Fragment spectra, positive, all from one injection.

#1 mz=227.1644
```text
79.054 9 C6H7+
81.070 26 C6H9+
83.086 7 C6H11+
90.977 12
91.054 20 C7H7+
93.070 15 C7H9+
95.049 6 C6H7O+
95.086 16 C7H11+
97.065 21 C6H9O+
100.112 13
105.070 12 C8H9+
107.086 27 C8H11+
109.065 8 C7H9O+
111.081 16 C7H11O+
121.101 11 C9H13+
125.096 24 C8H13O+
127.075 6 C7H11O2+
131.086 24 C10H11+ (C3H12O3 lost)
133.101 100 C10H13+ (C3H10O3 lost)
145.101 13 C11H13+ (C2H10O3 lost)
147.117 8 C11H15+ (C2H8O3 lost)
149.133 22 C11H17+ (C2H6O3 lost)
151.112 7 C10H15O+ (C3H8O2 lost)
163.148 21 C12H19+ (CH2O2 + H2O lost)
173.133 99 C13H17+ (3 H2O lost)
191.143 40 C13H19O+ (2 H2O lost)
209.153 96 C13H21O2+ (H2O lost)
227.165 10 C13H23O3+ (precursor)
```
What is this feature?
Ion formula C13H23O3+; adduct and structure open. Confidence 1.00. Retention time: 495 s.

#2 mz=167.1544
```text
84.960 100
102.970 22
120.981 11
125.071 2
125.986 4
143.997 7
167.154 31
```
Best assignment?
Unknown. Retention time: 500 s.

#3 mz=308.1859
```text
83.049 5 C5H7O+
101.060 28 C5H9O2+
111.044 53 C6H7O2+
118.908 2
126.959 3
129.055 83 C6H9O3+
133.100 3
143.034 2
147.065 100 C6H11O4+
175.112 4
193.123 3
201.112 10 C10H17O4+
263.128 32 C15H19O4+ (C2H7N lost)
273.050 4
308.186 4 C17H26NO4+ (precursor)
```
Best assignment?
Ion formula C17H26NO4+; adduct and structure open. Confidence 0.91. Retention time: 502 s.

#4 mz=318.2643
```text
81.071 6 C6H9+
93.070 5 C7H9+
95.085 7 C7H11+
97.065 6 C6H9O+
101.060 7 C5H9O2+
113.060 6 C6H9O2+
121.101 10 C9H13+
131.086 12 C10H11+
147.117 20 C11H15+
183.779 4
187.148 45 C14H19+
205.160 12 C14H21O+
223.170 100 C14H23O2+ (C3H13NO2 lost)
255.196 65 C15H27O3+ (C2H9NO lost)
288.849 5
```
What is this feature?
Ion formula C17H36NO4+; adduct and structure open. Confidence 0.92. Retention time: 505 s.

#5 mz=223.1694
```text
79.055 19 C6H7+
81.070 27 C6H9+
83.085 11 C6H11+
91.054 18 C7H7+
93.070 31 C7H9+
95.086 32 C7H11+
97.065 44 C6H9O+
105.070 27 C8H9+
107.086 37 C8H11+
109.101 14 C8H13+
111.080 18 C7H11O+
119.086 17 C9H11+
121.101 57 C9H13+
123.080 14 C8H11O+
131.086 33
135.117 13 C10H15+ (C4H8O2 lost)
145.101 29 C11H13+ (C3H10O2 lost)
147.117 100 C11H15+ (C3H8O2 lost)
149.024 46
159.117 15 C12H15+ (C2H8O2 lost)
161.133 13 C12H17+ (C2H6O2 lost)
163.075 29
163.112 17 C11H15O+ (C3H8O lost)
163.148 16 C12H19+ (C2H4O2 lost)
187.148 78 C14H19+ (2 H2O lost)
205.123 12
205.159 21 C14H21O+ (H2O lost)
223.168 63 C14H23O2+ (precursor)
```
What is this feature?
Ion formula C14H23O2+; adduct and structure open. Confidence 1.00. Retention time: 507 s.

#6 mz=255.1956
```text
79.055 15 C6H7+
81.070 48 C6H9+
83.086 17 C6H11+
91.054 21 C7H7+
93.070 24 C7H9+
95.086 49 C7H11+
97.065 28 C6H9O+
105.070 31 C8H9+
107.086 27 C8H11+
109.101 23 C8H13+
111.081 20 C7H11O+
119.086 17 C9H11+
121.101 43 C9H13+
123.081 13 C8H11O+
125.096 20 C8H13O+
131.086 33 C10H11+
133.101 8 C10H13+
135.118 12 C10H15+
141.092 11 C8H13O2+
145.102 39
147.117 94
149.097 12
154.087 9
163.149 14 C12H19+ (C3H8O3 lost)
187.148 100 C14H19+ (CH8O3 lost)
205.159 24 C14H21O+ (CH6O2 lost)
223.169 95 C14H23O2+ (CH4O lost)
237.186 8 C15H25O2+ (H2O lost)
```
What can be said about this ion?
Ion formula C15H27O3+; adduct and structure open. Confidence 1.00. May be an in-source fragment of scan 4. Retention time: 507 s.

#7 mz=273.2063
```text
79.055 10 C6H7+
81.070 20 C6H9+
83.050 9 C5H7O+
83.086 12 C6H11+
90.977 15
91.054 8 C7H7+
93.070 14 C7H9+
95.085 32 C7H11+
97.065 14 C6H9O+
105.070 17 C8H9+
107.086 16 C8H11+
109.101 17 C8H13+
111.044 14 C6H7O2+
119.085 11 C9H11+
121.101 23 C9H13+
129.055 13 C6H9O3+
131.086 24 C10H11+
141.091 15 C8H13O2+
145.102 22 C11H13+
147.117 54 C11H15+
163.148 11 C12H19+
187.148 72 C14H19+ (CH10O4 lost)
205.159 27 C14H21O+ (CH8O3 lost)
223.170 100 C14H23O2+ (CH6O2 lost)
228.196 9
241.145 12
249.926 9
255.196 10 C15H27O3+ (H2O lost)
```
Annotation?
Likely formula C15H28O4 ([M+H]+, ion C15H29O4+). Confidence 0.96. Retention time: 508 s.

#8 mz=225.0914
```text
81.070 9
83.086 5
91.054 4 C7H7+
93.070 7 C7H9+
95.049 4 C6H7O+
95.085 9
97.065 4
105.070 8 C8H9+
107.086 10
119.086 7
121.101 8
123.081 5
125.096 9
132.044 6
133.101 6
147.044 91 C9H7O2+ (C6H6 lost)
147.117 9
149.060 6 C9H9O2+ (C6H4 lost)
161.133 14
165.091 5
165.128 6
179.085 5 C14H11+ (CH2O2 lost)
179.143 6
189.127 4
193.123 6
197.154 41
207.081 100 C15H11O+ (H2O lost)
225.091 43 C15H13O2+ (precursor)
```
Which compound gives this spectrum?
Likely formula C15H12O2 ([M+H]+, ion C15H13O2+). Confidence 0.93. Retention time: 512 s.

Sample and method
Source given for the study: environmental samples
MS platform: Q Exactive
Study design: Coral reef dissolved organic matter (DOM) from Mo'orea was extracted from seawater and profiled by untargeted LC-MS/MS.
Method: Q Exactive LC-MS/MS, PPL extract
Setting: coral reef, Mo'orea
Material: seawater DOM (PPL extract)
Study: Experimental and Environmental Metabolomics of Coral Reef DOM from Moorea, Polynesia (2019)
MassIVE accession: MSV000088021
